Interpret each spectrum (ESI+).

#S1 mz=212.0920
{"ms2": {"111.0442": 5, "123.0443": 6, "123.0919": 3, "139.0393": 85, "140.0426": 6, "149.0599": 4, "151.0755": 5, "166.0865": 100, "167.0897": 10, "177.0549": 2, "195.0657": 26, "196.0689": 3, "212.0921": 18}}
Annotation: C10H13NO4, seen as [M+H]+. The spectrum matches methyldopa, CC(N)(Cc1ccc(O)c(O)c1)C(=O)O (MSI level 2). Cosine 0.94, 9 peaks. Retention 17 s.

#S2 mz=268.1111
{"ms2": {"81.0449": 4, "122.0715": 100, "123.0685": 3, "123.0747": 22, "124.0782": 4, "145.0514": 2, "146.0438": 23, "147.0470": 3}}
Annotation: Not annotated. Retention 18 s.

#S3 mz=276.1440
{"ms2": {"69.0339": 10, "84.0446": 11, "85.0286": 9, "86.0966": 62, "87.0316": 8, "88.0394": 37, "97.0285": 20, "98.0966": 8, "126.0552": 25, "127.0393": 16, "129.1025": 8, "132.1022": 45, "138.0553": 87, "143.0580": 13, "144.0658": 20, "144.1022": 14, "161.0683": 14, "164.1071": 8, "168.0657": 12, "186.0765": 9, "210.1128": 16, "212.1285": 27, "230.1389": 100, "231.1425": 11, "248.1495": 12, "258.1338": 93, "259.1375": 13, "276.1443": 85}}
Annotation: Ion formula C12H22NO6+; adduct and structure open. Retention 22 s.
Structure candidates for C12H23NO7 [M+H-H2O]+, most likely first: CC(C)CC(NC(C=O)C(O)C(O)C(O)CO)C(=O)O: 25% | CC(C)CC(NCC(=O)C(O)C(O)C(O)CO)C(=O)O: 6% | something else: 69%

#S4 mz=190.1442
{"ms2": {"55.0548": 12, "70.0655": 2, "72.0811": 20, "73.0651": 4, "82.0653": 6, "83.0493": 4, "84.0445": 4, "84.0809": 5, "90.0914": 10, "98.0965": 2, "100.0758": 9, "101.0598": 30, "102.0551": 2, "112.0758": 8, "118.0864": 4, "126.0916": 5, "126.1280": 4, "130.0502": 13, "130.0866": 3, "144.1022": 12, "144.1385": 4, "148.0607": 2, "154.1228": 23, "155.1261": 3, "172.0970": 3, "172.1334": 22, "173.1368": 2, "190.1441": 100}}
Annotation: C9H20NO3+; most likely C9H19NO3 as [M+H]+. No structure assigned. Retention 22 s.
Structure candidates for C9H19NO3 [M+H]+, most likely first: CC(O)C(C)NCCCCC(=O)O (in silico): 8% | 5-(4-hydroxybutylamino)pentanoic acid, O=C(O)CCCCNCCCCO: 7% | something else: 85%

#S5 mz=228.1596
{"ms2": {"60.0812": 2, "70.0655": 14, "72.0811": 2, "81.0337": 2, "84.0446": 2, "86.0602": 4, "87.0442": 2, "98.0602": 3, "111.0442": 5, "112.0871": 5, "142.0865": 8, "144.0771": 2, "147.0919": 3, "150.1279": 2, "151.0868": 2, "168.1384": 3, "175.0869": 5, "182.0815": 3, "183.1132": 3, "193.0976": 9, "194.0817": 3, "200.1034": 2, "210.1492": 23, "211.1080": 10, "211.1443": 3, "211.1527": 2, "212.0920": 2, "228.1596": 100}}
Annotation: Ion formula C12H22NO3+; adduct and structure open. Retention 23 s.

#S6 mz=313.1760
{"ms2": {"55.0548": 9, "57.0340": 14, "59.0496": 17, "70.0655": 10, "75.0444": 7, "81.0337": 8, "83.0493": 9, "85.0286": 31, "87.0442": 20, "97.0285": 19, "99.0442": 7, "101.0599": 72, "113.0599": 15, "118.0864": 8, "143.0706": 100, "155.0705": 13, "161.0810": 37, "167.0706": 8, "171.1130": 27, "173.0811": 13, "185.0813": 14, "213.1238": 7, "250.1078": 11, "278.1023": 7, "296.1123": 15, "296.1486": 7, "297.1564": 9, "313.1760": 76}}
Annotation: Tentative composition C15H25N2O5+. Another ion of the same compound would help confirm this. Retention 24 s.

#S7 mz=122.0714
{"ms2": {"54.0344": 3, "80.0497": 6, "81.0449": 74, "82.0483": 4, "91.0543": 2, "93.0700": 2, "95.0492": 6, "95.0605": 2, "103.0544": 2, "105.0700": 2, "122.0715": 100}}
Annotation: Ion formula C6H8N3+; adduct and structure open. Possibly formed in the source. Retention 26 s.

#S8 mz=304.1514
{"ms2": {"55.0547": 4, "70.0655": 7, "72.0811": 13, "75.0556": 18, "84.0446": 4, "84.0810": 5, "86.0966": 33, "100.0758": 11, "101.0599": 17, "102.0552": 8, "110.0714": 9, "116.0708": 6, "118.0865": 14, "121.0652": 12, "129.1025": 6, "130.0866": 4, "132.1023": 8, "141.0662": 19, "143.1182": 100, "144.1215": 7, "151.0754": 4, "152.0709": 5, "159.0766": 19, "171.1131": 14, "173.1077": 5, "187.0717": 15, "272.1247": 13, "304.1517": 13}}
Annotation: C12H22N3O6+; most likely C12H21N3O6 as [M+H]+. No structure assigned. Retention 27 s.
Structure candidates for C12H21N3O6 [M+H]+, most likely first: Gly-Ile-Asp, CCC(C)C(NC(=O)CN)C(=O)NC(CC(=O)O)C(=O)O: 9% | Gly-Leu-Asp, CC(C)CC(NC(=O)CN)C(=O)NC(CC(=O)O)C(=O)O: 4% | something else: 87%

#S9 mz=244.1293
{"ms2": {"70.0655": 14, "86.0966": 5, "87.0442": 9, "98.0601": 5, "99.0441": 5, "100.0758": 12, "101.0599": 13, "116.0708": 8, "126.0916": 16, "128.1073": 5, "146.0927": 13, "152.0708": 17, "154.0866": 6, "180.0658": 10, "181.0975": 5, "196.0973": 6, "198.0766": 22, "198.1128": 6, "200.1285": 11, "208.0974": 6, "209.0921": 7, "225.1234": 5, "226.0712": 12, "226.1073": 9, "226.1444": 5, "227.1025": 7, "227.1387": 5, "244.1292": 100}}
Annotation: Ion formula C10H18N3O4+; adduct and structure open. Retention 29 s.

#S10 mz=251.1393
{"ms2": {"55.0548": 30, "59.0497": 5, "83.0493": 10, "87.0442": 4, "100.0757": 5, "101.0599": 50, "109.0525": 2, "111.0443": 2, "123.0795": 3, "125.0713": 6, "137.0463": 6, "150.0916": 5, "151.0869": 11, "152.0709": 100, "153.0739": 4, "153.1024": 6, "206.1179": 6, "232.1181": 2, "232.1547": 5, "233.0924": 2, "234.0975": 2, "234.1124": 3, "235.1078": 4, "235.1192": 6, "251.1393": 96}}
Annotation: Ion formula C13H19N2O3+; adduct and structure open. Retention 30 s.

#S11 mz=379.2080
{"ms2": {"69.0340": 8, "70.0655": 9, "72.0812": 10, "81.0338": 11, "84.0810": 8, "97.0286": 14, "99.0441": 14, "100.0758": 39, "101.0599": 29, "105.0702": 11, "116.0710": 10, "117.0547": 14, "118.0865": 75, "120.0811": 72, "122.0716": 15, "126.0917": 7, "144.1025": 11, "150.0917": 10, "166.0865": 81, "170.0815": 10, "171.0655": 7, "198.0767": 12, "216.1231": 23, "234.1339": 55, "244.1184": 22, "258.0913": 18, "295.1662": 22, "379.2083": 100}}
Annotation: C16H31N2O8+; most likely C16H30N2O8 as [M+H]+. No structure assigned. Retention 32 s.
Structure candidates for C16H30N2O8 [M+H]+, most likely first: CC(C)C(NC(=O)C(NCC(=O)C(O)C(O)C(O)CO)C(C)C)C(=O)O (in silico): 14% | something else: 86%

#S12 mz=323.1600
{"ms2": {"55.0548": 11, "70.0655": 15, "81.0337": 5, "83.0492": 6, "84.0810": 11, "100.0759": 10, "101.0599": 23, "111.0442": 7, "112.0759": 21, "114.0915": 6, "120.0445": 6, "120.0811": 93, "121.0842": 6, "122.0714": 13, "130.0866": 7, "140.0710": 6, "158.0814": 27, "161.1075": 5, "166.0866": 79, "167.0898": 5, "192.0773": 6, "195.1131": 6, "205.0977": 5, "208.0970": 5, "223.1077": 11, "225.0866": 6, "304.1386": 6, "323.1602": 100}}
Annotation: C16H23N2O5+; most likely C16H22N2O5 as [M+H]+. No structure assigned. Retention 32 s.
Structure candidates for C16H22N2O5 [M+H]+, most likely first: CCC(O)C(=O)NC(C)C(=O)NC(Cc1ccccc1)C(=O)O: 9% | CCOC(=O)CCC(N)C(=O)NC(Cc1ccccc1)C(=O)O: 4% | something else: 87%

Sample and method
Organism or sample type: Homo sapiens
MS platform: Q Exactive
Study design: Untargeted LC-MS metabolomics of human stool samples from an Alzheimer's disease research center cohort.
Run details: material: stool
Study: U19 Stanford ADRC Samples
